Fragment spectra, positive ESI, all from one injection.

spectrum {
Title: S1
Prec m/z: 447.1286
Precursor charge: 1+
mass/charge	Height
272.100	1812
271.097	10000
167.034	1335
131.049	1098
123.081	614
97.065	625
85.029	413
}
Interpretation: C22H23O10+; most likely C22H22O10 as [M+H]+. No structure assigned. Observed at 3.7 min.
Peak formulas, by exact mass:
  85.029 C4H5O2+
  97.065 C6H9O+
  123.081 C8H11O+
  131.049 C9H7O+
  167.034 C8H7O4+
  271.097 C16H15O4+

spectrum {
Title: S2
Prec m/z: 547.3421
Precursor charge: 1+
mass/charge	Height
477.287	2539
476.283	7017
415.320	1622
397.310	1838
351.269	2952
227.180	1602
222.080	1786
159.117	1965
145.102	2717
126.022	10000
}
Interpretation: C27H51N2O7S+; most likely C27H47NO7S as [M+NH4]+. No structure assigned. Observed at 3.9 min.
Peak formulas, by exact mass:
  126.022 C2H8NO3S+
  145.102 C11H13+
  159.117 C12H15+
  222.080 C8H16NO4S+
  227.180 C17H23+
  476.283 C27H42NO4S+ (H9NO3 lost)
Possible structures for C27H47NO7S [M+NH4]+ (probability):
  CC(CCCC(=O)NCCS(=O)(=O)O)C1CCC2C3C(O)CC4CC(O)CCC4(C)C3CC(O)C12C (in silico), p=0.12
  something else, p=0.88

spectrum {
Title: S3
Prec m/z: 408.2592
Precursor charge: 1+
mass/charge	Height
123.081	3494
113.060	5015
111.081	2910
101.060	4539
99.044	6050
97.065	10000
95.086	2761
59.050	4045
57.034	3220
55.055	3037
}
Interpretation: C19H38NO8+; most likely C19H34O8 as [M+NH4]+. No structure assigned. Observed at 3.4 min.
Peak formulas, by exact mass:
  55.055 C4H7+
  57.034 C3H5O+
  59.050 C3H7O+
  95.086 C7H11+
  97.065 C6H9O+
  99.044 C5H7O2+
  101.060 C5H9O2+
  111.081 C7H11O+
  113.060 C6H9O2+
  123.081 C8H11O+

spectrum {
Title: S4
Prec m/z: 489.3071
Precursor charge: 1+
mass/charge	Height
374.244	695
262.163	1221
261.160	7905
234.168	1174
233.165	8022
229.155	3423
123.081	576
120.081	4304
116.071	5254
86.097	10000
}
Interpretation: C26H41N4O5+; most likely C26H40N4O5 as [M+H]+. No structure assigned. Observed at 3.4 min.
Peak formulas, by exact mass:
  86.097 C5H12N+
  116.071 C5H10NO2+
  120.081 C8H10N+
  123.081 C8H11O+
  229.155 C11H21N2O3+
  233.165 C14H21N2O+
  261.160 C15H21N2O2+
  374.244 C21H32N3O3+

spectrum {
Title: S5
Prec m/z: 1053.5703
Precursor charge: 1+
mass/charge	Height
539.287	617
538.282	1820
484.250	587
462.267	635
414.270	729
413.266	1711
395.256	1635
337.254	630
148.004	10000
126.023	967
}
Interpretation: Ion formula C52H90N2NaO14S2+; adduct and structure open. Observed at 3.6 min.
Peak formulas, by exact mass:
  126.023 C2H8NO3S+
  148.004 C2H7NNaO3S+
Possible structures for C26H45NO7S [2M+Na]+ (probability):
  Taurocholic acid, CC(CCC(=O)NCCS(=O)(=O)O)C1CCC2C3C(O)CC4CC(O)CCC4(C)C3CC(O)C12C, p=0.30
  taurohyocholic acid, CC(CCC(=O)NCCS(=O)(=O)O)C1CCC2C3C(O)C(O)C4CC(O)CCC4(C)C3CCC12C, p=0.06
  CC(CCC(=O)NCCS(=O)(=O)O)C1CCC2C3(O)CCC4CC(O)CCC4(C)C3CC(O)C12C, p=0.03
  something else, p=0.61

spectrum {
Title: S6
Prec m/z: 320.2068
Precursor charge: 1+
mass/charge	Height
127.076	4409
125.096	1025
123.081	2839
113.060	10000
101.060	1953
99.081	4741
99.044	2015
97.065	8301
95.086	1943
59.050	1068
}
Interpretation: C15H30NO6+; most likely C15H26O6 as [M+NH4]+. No structure assigned. Observed at 3.3 min.
Peak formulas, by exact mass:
  59.050 C3H7O+
  95.086 C7H11+
  97.065 C6H9O+
  99.044 C5H7O2+
  99.081 C6H11O+
  101.060 C5H9O2+
  113.060 C6H9O2+
  123.081 C8H11O+
  125.096 C8H13O+
  127.076 C7H11O2+
Possible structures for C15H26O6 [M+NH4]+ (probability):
  CC1(C)OCC(C2OC(C)(C)OC2C2COC(C)(C)O2)O1, p=0.21
  something else, p=0.79

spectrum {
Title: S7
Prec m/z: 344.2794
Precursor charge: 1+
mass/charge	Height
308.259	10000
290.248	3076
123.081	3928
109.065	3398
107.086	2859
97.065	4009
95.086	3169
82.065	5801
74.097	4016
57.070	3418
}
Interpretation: Ion formula C19H38NO4+; adduct and structure open. Observed at 3.4 min.
Peak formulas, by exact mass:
  57.070 C4H9+
  74.097 C4H12N+
  82.065 C5H8N+
  95.086 C7H11+
  97.065 C6H9O+
  107.086 C8H11+
  109.065 C7H9O+
  123.081 C8H11O+
  290.248 C19H32NO+ (3 H2O lost)
  308.259 C19H34NO2+ (2 H2O lost)

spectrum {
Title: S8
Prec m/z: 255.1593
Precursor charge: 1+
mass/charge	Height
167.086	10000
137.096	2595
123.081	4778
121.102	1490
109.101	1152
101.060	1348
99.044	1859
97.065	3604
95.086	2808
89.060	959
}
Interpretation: Ion formula C14H23O4+; adduct and structure open. Observed at 3.4 min.
Peak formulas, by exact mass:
  95.086 C7H11+
  97.065 C6H9O+
  99.044 C5H7O2+
  101.060 C5H9O2+
  109.101 C8H13+
  121.102 C9H13+
  123.081 C8H11O+
  137.096 C9H13O+
  167.086 C13H11+ (CH12O4 lost)

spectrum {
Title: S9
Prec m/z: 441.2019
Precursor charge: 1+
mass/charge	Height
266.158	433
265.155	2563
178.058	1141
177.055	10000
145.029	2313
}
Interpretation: Diferuloyl putrescine, C24H28N2O6, [M+H]+, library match (level 2). SMILES COc1cc(C=CC(=O)NCCCCNC(=O)C=Cc2ccc(O)c(OC)c2)ccc1O. Observed at 3.4 min.
Peak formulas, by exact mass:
  145.029 C9H5O2+
  177.055 C10H9O3+ feruloyl acylium
  265.155 C14H21N2O3+ (piece *NCCCCNC(=O)C=Cc1ccc(O)c(OC)c1)

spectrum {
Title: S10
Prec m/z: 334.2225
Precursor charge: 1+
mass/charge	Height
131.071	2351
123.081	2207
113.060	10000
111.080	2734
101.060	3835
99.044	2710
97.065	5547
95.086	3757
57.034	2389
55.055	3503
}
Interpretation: C16H32NO6+; most likely C16H28O6 as [M+NH4]+. No structure assigned. Observed at 3.9 min.
Peak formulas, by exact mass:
  55.055 C4H7+
  57.034 C3H5O+
  95.086 C7H11+
  97.065 C6H9O+
  99.044 C5H7O2+
  101.060 C5H9O2+
  111.080 C7H11O+
  113.060 C6H9O2+
  123.081 C8H11O+
  131.071 C6H11O3+

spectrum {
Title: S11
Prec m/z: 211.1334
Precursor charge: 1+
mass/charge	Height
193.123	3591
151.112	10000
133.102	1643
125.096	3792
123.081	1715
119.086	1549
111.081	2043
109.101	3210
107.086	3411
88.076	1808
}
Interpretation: Ion formula C12H19O3+; adduct and structure open. Observed at 3.3 min.
Peak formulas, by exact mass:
  107.086 C8H11+
  109.101 C8H13+
  111.081 C7H11O+
  119.086 C9H11+ (C3H8O3 lost)
  123.081 C8H11O+ (C4H8O2 lost)
  125.096 C8H13O+ (C4H6O2 lost)
  133.102 C10H13+ (C2H6O3 lost)
  151.112 C10H15O+ (C2H4O2 lost)
  193.123 C12H17O2+ (H2O lost)

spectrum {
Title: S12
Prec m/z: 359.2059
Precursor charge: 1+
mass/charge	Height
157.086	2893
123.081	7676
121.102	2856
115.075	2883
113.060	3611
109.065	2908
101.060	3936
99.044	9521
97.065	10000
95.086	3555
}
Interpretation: Ion formula C18H31O7+; adduct and structure open. Observed at 3.7 min.
Peak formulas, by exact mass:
  95.086 C7H11+
  97.065 C6H9O+
  99.044 C5H7O2+
  101.060 C5H9O2+
  109.065 C7H9O+
  113.060 C6H9O2+
  115.075 C6H11O2+
  121.102 C9H13+
  123.081 C8H11O+
  157.086 C8H13O3+

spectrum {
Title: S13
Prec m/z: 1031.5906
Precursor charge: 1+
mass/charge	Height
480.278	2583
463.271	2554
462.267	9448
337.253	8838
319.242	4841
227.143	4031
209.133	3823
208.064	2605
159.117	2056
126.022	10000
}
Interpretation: Ion formula C52H91N2O14S2+; adduct and structure open. Likely class: Steroids and steroid derivatives. Observed at 3.6 min.
Peak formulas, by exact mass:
  126.022 C2H8NO3S+
  159.117 C12H15+
  208.064 C7H14NO4S+
  227.143 C16H19O+
  462.267 C26H40NO4S+
Possible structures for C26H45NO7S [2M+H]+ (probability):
  taurohyocholic acid, CC(CCC(=O)NCCS(=O)(=O)O)C1CCC2C3C(O)C(O)C4CC(O)CCC4(C)C3CCC12C, p=0.30
  something else, p=0.70

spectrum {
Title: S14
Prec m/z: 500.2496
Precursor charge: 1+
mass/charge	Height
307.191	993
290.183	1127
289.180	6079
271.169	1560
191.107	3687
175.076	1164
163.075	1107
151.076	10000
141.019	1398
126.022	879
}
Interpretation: C24H38NO10+; most likely C24H34O10 as [M+NH4]+. No structure assigned. Observed at 3.8 min.
Peak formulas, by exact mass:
  141.019 C6H5O4+
  151.076 C9H11O2+
  163.075 C10H11O2+
  175.076 C11H11O2+
  191.107 C12H15O2+
  271.169 C18H23O2+
  289.180 C18H25O3+
  307.191 C18H27O4+

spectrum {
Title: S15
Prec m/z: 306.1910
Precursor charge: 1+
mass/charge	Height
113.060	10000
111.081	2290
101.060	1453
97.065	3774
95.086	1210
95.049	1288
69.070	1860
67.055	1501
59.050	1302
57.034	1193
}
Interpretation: C14H28NO6+; most likely C14H24O6 as [M+NH4]+. No structure assigned. Observed at 3.5 min.
Peak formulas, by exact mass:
  57.034 C3H5O+
  59.050 C3H7O+
  67.055 C5H7+
  69.070 C5H9+
  95.049 C6H7O+
  95.086 C7H11+
  97.065 C6H9O+
  101.060 C5H9O2+
  111.081 C7H11O+
  113.060 C6H9O2+

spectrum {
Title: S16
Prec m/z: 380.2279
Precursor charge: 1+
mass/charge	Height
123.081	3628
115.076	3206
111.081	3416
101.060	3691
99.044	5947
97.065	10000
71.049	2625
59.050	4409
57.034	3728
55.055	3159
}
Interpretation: Ion formula C17H34NO8+; adduct and structure open. This ion alone may not settle the call. Observed at 3.3 min.
Peak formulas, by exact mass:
  55.055 C4H7+
  57.034 C3H5O+
  59.050 C3H7O+
  71.049 C4H7O+
  97.065 C6H9O+
  99.044 C5H7O2+
  101.060 C5H9O2+
  111.081 C7H11O+
  115.076 C6H11O2+
  123.081 C8H11O+

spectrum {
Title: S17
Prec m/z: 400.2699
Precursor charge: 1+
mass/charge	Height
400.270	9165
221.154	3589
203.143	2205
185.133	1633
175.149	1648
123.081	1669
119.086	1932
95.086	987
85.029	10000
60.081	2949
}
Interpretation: Fragments are those of a acylcarnitine. Mass fits CAR 14:2;O2, C21H37NO6, as [M+H]+. The places of the oxygens and of any double bond are not determined. Observed at 3.7 min.
Peak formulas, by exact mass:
  60.081 C3H10N+
  85.029 C4H5O2+
  95.086 C7H11+
  119.086 C9H11+
  123.081 C8H11O+
  175.149 C13H19+
  185.133 C14H17+
  203.143 C14H19O+
  221.154 C14H21O2+
  400.270 precursor

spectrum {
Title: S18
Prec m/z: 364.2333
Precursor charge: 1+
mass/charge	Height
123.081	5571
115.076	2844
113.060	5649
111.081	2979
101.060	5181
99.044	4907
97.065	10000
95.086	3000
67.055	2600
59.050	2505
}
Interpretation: C17H34NO7+; most likely C17H30O7 as [M+NH4]+. No structure assigned. Observed at 3.5 min.
Peak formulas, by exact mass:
  59.050 C3H7O+
  67.055 C5H7+
  95.086 C7H11+
  97.065 C6H9O+
  99.044 C5H7O2+
  101.060 C5H9O2+
  111.081 C7H11O+
  113.060 C6H9O2+
  115.076 C6H11O2+
  123.081 C8H11O+

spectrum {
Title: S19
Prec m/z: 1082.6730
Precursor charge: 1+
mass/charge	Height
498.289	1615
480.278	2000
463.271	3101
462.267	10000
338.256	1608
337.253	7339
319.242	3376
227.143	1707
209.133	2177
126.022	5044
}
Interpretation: Not annotated. Observed at 3.6 min.

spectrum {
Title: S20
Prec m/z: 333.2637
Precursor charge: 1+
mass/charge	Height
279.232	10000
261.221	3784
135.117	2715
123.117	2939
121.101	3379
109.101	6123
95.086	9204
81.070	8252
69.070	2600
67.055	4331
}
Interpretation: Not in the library, but it fragments like 13,14-dihydro Prostaglandin F1-alpha (CCCCCC(O)CCC1C(O)CC(O)C1CCCCCCC(=O)O) offset by -26.0157 = -C2H2. (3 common, 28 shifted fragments) That gives C18H36O5 ([M+H]+). Reads as C2H2 fewer. The scaffold is a hypothesis. Observed at 3.8 min.
Peak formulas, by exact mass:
  67.055 C5H7+
  69.070 C5H9+
  81.070 C6H9+
  95.086 C7H11+
  109.101 C8H13+
  121.101 C9H13+
  123.117 C9H15+
  135.117 C10H15+
  261.221 C18H29O+ (H8O4 lost)
  279.232 C18H31O2+ (3 H2O lost)

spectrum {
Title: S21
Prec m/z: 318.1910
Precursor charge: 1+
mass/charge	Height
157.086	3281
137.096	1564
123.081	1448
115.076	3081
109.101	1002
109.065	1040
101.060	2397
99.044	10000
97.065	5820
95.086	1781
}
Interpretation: Ion formula C15H28NO6+; adduct and structure open. Observed at 3.7 min.
Peak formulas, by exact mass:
  95.086 C7H11+
  97.065 C6H9O+
  99.044 C5H7O2+
  101.060 C5H9O2+
  109.065 C7H9O+
  109.101 C8H13+
  115.076 C6H11O2+
  123.081 C8H11O+
  137.096 C9H13O+
  157.086 C8H13O3+

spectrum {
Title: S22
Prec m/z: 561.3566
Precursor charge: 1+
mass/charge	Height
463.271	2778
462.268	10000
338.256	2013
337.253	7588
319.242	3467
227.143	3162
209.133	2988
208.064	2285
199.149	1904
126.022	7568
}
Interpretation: C28H53N2O7S+; most likely C28H49NO7S as [M+NH4]+. No structure assigned. Observed at 3.7 min.
Peak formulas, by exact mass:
  126.022 C2H8NO3S+
  199.149 C15H19+
  208.064 C7H14NO4S+
  227.143 C16H19O+
  319.242 C16H35N2O2S+
  337.253 C16H37N2O3S+
  462.268 C26H40NO4S+ (C2H13NO3 lost)

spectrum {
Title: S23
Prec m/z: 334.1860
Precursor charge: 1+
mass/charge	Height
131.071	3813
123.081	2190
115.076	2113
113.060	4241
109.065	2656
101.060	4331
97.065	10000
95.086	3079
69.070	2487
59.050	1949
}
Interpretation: C15H28NO7+; most likely C15H24O7 as [M+NH4]+. No structure assigned. Observed at 3.7 min.
Peak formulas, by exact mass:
  59.050 C3H7O+
  69.070 C5H9+
  95.086 C7H11+
  97.065 C6H9O+
  101.060 C5H9O2+
  109.065 C7H9O+
  113.060 C6H9O2+
  115.076 C6H11O2+
  123.081 C8H11O+
  131.071 C6H11O3+
Possible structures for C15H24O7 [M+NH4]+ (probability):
  CC1(C)OCC(C2OC(C)(C)OC2C2OC(C)(C)OC2=O)O1, p=0.11
  something else, p=0.89

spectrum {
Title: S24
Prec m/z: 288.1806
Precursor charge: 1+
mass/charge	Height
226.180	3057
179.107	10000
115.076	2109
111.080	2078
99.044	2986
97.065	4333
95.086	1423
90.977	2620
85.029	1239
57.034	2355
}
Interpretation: Ion formula C14H26NO5+; adduct and structure open. Observed at 3.9 min.
Peak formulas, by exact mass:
  57.034 C3H5O+
  85.029 C4H5O2+
  95.086 C7H11+
  97.065 C6H9O+
  99.044 C5H7O2+
  111.080 C7H11O+
  115.076 C6H11O2+
  179.107 C11H15O2+
  226.180 C13H24NO2+ (CH2O3 lost)

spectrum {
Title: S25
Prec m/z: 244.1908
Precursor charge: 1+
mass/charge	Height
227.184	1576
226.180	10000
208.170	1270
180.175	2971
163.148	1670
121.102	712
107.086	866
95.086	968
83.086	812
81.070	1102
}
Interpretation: C13H26NO3+; most likely C13H25NO3 as [M+H]+. No structure assigned. Observed at 3.8 min.
Peak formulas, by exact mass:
  81.070 C6H9+
  83.086 C6H11+
  95.086 C7H11+
  107.086 C8H11+
  121.102 C9H13+
  163.148 C12H19+ (CH7NO3 lost)
  180.175 C12H22N+ (CH2O2 + H2O lost)
  208.170 C13H22NO+ (2 H2O lost)
  226.180 C13H24NO2+ (H2O lost)
Possible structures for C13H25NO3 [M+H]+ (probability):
  13-amino-13-oxotridecanoic acid, NC(=O)CCCCCCCCCCCC(=O)O (in silico), p=0.21
  something else, p=0.79

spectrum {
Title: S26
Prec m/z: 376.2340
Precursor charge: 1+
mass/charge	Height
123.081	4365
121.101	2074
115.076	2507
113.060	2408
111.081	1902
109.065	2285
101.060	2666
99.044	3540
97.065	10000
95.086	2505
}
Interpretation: C18H34NO7+; most likely C18H30O7 as [M+NH4]+. No structure assigned. Observed at 3.4 min.
Peak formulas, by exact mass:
  95.086 C7H11+
  97.065 C6H9O+
  99.044 C5H7O2+
  101.060 C5H9O2+
  109.065 C7H9O+
  111.081 C7H11O+
  113.060 C6H9O2+
  115.076 C6H11O2+
  121.101 C9H13+
  123.081 C8H11O+

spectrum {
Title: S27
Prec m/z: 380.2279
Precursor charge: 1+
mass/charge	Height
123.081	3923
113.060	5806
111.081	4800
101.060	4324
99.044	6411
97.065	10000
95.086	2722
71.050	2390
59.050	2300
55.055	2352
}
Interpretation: C17H34NO8+; most likely C17H30O8 as [M+NH4]+. No structure assigned. Observed at 3.9 min.
Peak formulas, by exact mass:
  55.055 C4H7+
  59.050 C3H7O+
  71.050 C4H7O+
  95.086 C7H11+
  97.065 C6H9O+
  99.044 C5H7O2+
  101.060 C5H9O2+
  111.081 C7H11O+
  113.060 C6H9O2+
  123.081 C8H11O+

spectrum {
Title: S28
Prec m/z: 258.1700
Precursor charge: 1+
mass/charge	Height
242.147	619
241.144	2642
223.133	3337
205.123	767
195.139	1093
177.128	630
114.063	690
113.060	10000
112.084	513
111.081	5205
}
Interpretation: C13H24NO4+; most likely C13H20O4 as [M+NH4]+. No structure assigned. Likely class: Lactones. Observed at 3.4 min.
Peak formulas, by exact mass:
  111.081 C7H11O+
  113.060 C6H9O2+
  177.128 C12H17O+ (CH7NO3 lost)
  195.139 C12H19O2+ (CH5NO2 lost)
  205.123 C13H17O2+ (2 H2O + NH3 lost)
  223.133 C13H19O3+ (H2O + NH3 lost)
  241.144 C13H21O4+ (NH3 lost)

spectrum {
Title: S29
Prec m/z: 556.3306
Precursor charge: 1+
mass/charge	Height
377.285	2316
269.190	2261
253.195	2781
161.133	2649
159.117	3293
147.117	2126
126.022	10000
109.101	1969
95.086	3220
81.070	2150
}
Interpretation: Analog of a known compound (CC(CCC(=O)NCCS(=O)(=O)O)C1CCC2C3CCC4CC(=O)CCC4(C)C3CC(O)C12C); mass difference +58.0419, +C3H6O. (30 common, 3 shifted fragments) Ion C29H50NO7S+, neutral C29H49NO7S. Treat the relationship as a lead only. Observed at 3.8 min.
Peak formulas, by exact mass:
  81.070 C6H9+
  95.086 C7H11+
  109.101 C8H13+
  126.022 C2H8NO3S+
  147.117 C11H15+
  159.117 C12H15+
  161.133 C12H17+
  269.190 C19H25O+
  377.285 C27H37O+

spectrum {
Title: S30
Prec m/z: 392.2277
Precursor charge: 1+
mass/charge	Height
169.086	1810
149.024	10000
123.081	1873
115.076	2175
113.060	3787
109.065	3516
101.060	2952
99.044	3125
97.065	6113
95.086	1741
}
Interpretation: C18H34NO8+; most likely C18H30O8 as [M+NH4]+. No structure assigned. Observed at 3.6 min.
Peak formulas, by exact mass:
  95.086 C7H11+
  97.065 C6H9O+
  99.044 C5H7O2+
  101.060 C5H9O2+
  109.065 C7H9O+
  113.060 C6H9O2+
  115.076 C6H11O2+
  123.081 C8H11O+
  149.024 C8H5O3+
  169.086 C9H13O3+
Possible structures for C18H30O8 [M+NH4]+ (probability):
  CC(OCC1CO1)C(OCC1CO1)C(OCC1CO1)C(C)OCC1CO1, p=0.07
  C(OCC(COCC1CO1)C(COCC1CO1)COCC1CO1)C1CO1, p=0.04
  something else, p=0.89

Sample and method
Species: Mus musculus
Acquired on: Q Exactive
Material: feces
Treatment: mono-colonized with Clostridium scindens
Dataset: Mono-Colonized GF Reporter Mice
